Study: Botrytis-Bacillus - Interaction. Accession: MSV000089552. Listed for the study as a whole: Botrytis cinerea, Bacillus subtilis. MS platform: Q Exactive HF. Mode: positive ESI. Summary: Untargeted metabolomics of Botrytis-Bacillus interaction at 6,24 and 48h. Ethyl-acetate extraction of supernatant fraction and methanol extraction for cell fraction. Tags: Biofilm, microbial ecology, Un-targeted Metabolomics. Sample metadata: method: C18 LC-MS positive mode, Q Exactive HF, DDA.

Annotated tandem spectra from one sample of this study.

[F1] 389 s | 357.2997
133.0495,"108" (C5H9O4+)|115.0392,"999" (C5H7O3+)|87.0445,"153" (C4H7O2+)|71.0861,"197" (C5H11+)|57.0706,"183" (C4H9+)
Interpretation: Ion C21H41O4+, likely [M+H]+ of C21H40O4; structure open. Likely class: Fatty Acyls.
Chance of each structure for C21H40O4 [M+H]+: bis(2-ethylhexyl) pentanedioate, CCCCC(CC)COC(=O)CCCC(=O)OCC(CC)CCCC (0.14); bis(2-ethylhexyl) 2-methylbutanedioate, CCCCC(CC)COC(=O)CC(C)C(=O)OCC(CC)CCCC (0.03); something else (0.83)

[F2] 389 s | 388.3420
219.0223,"104"|218.9952,"123"|185.8541,"35"|147.0651,"917" (C6H11O4+)|129.0546,"999" (C6H9O3+)|
111.0443,"561" (C6H7O2+)|101.0600,"590" (C5H9O2+)|83.0493,"75" (C5H7O+)|81.9762,"31"|80.0011,"38"|
72.8875,"39"|71.0861,"370" (C5H11+)|57.0706,"318" (C4H9+)|55.0549,"90" (C4H7+)
Interpretation: Best structure, with high confidence: Di(2-ethylhexyl) adipate, CCCCC(CC)COC(=O)CCCCC(=O)OCC(CC)CCCC (C22H42O4, [M+NH4]+). Likely class: Fatty Acyls.
Chance of each structure for C22H42O4 [M+NH4]+: Di(2-ethylhexyl) adipate, CCCCC(CC)COC(=O)CCCCC(=O)OCC(CC)CCCC (0.92); something else (0.08)

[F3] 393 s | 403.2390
347.1768,"454"|311.1162,"32"|303.0740,"13"|295.1223,"35"|291.1143,"785"|
285.0634,"39"|269.0687,"33"|267.0904,"14"|257.0323,"18"|253.0738,"31"|
241.0377,"18"|235.0517,"999" (C12H12O3P+)|235.0240,"15"|229.0009,"18"|227.0230,"20"|
225.0435,"18"|220.8090,"36"|214.9857,"20"|211.0292,"11"|159.0203,"20"|
147.1168,"23"|141.0099,"21"|95.0496,"95"|91.0548,"18"|57.0706,"409" (C4H9+)
Interpretation: Ion C24H36O3P+, likely [M+H]+ of C24H35O3P; structure open. Likely class: Benzene and substituted derivatives.
Chance of each structure for C24H35O3P [M+H]+: CC(C)(C)c1ccc(OP(O)Oc2ccccc2C(C)(C)C)c(C(C)(C)C)c1 (0.10); CC(C)(C)c1cc(C(C)(C)C)c(OP(O)Oc2ccccc2)c(C(C)(C)C)c1 (in silico) (0.04); CC(C)(C)c1ccc(OP(O)Oc2ccc(C(C)(C)C)cc2C(C)(C)C)cc1 (0.03); something else (0.83)

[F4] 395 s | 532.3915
487.3320,"57"|431.2715,"197" (C26H40O3P+)|375.2079,"533"|319.1454,"259"|263.0832,"126" (C14H16O3P+)|
114.0783,"19"|74.0970,"999"|57.0706,"140" (C4H9+)
Interpretation: Ion formula C32H55NO3P+; adduct and structure open. Likely class: Benzene and substituted derivatives.

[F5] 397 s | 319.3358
319.3358,"98" (precursor)|315.2956,"18"|306.9131,"18"|290.2034,"16"|137.1323,"42" (C10H17+)|
123.1170,"142" (C9H15+)|111.1172,"67" (C8H15+)|109.1015,"356" (C8H13+)|97.1017,"120" (C7H13+)|95.0860,"706" (C7H11+)|
85.1018,"25"|83.0860,"149" (C6H11+)|81.0704,"999" (C6H9+)|79.0548,"51" (C6H7+)|71.0861,"51" (C5H11+)|
69.0706,"149" (C5H9+)|67.0549,"402" (C5H7+)|57.0706,"89" (C4H9+)|55.0549,"90" (C4H7+)
Interpretation: Ion formula C23H43+; adduct and structure open.

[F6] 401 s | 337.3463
303.3167,"70"|275.0305,"44"|218.0844,"180"|218.0577,"222"|184.0870,"54"|
123.1171,"103" (C9H15+)|111.1168,"87" (C8H15+)|109.1010,"141" (C8H13+)|99.0876,"82"|99.0809,"538" (C6H11O+)|
97.1013,"200" (C7H13+)|95.0859,"287" (C7H11+)|85.1014,"62" (C6H13+)|83.0858,"207" (C6H11+)|81.0704,"787" (C6H9+)|
71.0861,"999" (C5H11+)|69.0705,"266" (C5H9+)|67.0546,"107" (C5H7+)|57.0705,"170" (C4H9+)|55.0549,"97" (C4H7+)|
51.9272,"38"
Interpretation: Ion formula C23H45O+; adduct and structure open.
Chance of each structure for C23H46O2 [M+H-H2O]+: 6-Hydroxy-4-tricosanone, CCCCCCCCCCCCCCCCCC(O)CC(=O)CCC (0.11); CCCCCCCCCCCCCCCCCCCC(=O)CCCO (in silico) (0.04); something else (0.85)

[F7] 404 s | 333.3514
333.3529,"110" (precursor)|320.3584,"55"|303.3280,"75"|123.1170,"124" (C9H15+)|109.1015,"431" (C8H13+)|
97.1016,"78" (C7H13+)|95.0860,"999" (C7H11+)|83.0865,"65" (C6H11+)|81.0704,"412" (C6H9+)|71.0865,"52" (C5H11+)|
69.0705,"78" (C5H9+)|67.0549,"180" (C5H7+)|57.0706,"64" (C4H9+)
Interpretation: Ion formula C24H45+; adduct and structure open.

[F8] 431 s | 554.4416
266.9896,"44"|209.0667,"42"|138.1278,"276" (C9H16N+)|133.0500,"74" (C5H9O4+)|123.1169,"999" (C9H15+)|
115.0393,"215" (C5H7O3+)|96.0814,"47" (C6H10N+)|95.0859,"53" (C7H11+)|81.0704,"693" (C6H9+)|79.0545,"47" (C6H7+)|
70.0657,"49" (C4H8N+)|69.0706,"63" (C5H9+)|67.0549,"72" (C5H7+)|58.0659,"88" (C3H8N+)|57.0705,"69" (C4H9+)|
56.0503,"104" (C3H6N+)
Interpretation: Tentative composition C32H60NO6+.

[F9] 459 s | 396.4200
396.4197,"999" (precursor)|340.3593,"107" (C22H46NO+ (C4H8 lost))|338.9948,"16"|303.3161,"29"|284.2957,"30" (C18H38NO+)|
144.8334,"15"|130.1591,"167" (C8H20N+)|74.0969,"23" (C4H12N+)|71.0857,"23" (C5H11+)|57.0705,"46" (C4H9+)|
56.0858,"16"|50.9915,"15"
Interpretation: Ion C26H54NO+, likely [M+H]+ of C26H53NO; structure open. Likely class: Fatty Acyls.
Chance of each structure for C26H53NO [M+H]+: N,N-dibutyloctadecanamide, CCCCCCCCCCCCCCCCCC(=O)N(CCCC)CCCC (0.35); N,N-bis(2-methylpropyl)octadecanamide, CCCCCCCCCCCCCCCCCC(=O)N(CC(C)C)CC(C)C (0.07); something else (0.58)

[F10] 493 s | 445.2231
333.0972,"53"|235.1301,"42"|228.9370,"12"|220.9726,"815" (C4H6NaO7S+)|202.9933,"15"|
202.9620,"999" (C4H4NaO6S+)|175.0379,"11"|153.1252,"14"|123.0052,"20"|91.0577,"12"|
90.9767,"26"|71.0862,"124" (C5H11+)|64.0164,"13"|57.0706,"128" (C4H9+)
Interpretation: Best structure, with high confidence: Docusate, CCCCC(CC)COC(=O)CC(C(=O)OCC(CC)CCCC)S(=O)(=O)O (C20H38O7S, [M+Na]+). Likely class: Fatty Acyls.
Chance of each structure for C20H38O7S [M+Na]+: Docusate, CCCCC(CC)COC(=O)CC(C(=O)OCC(CC)CCCC)S(=O)(=O)O (0.90); something else (0.10)
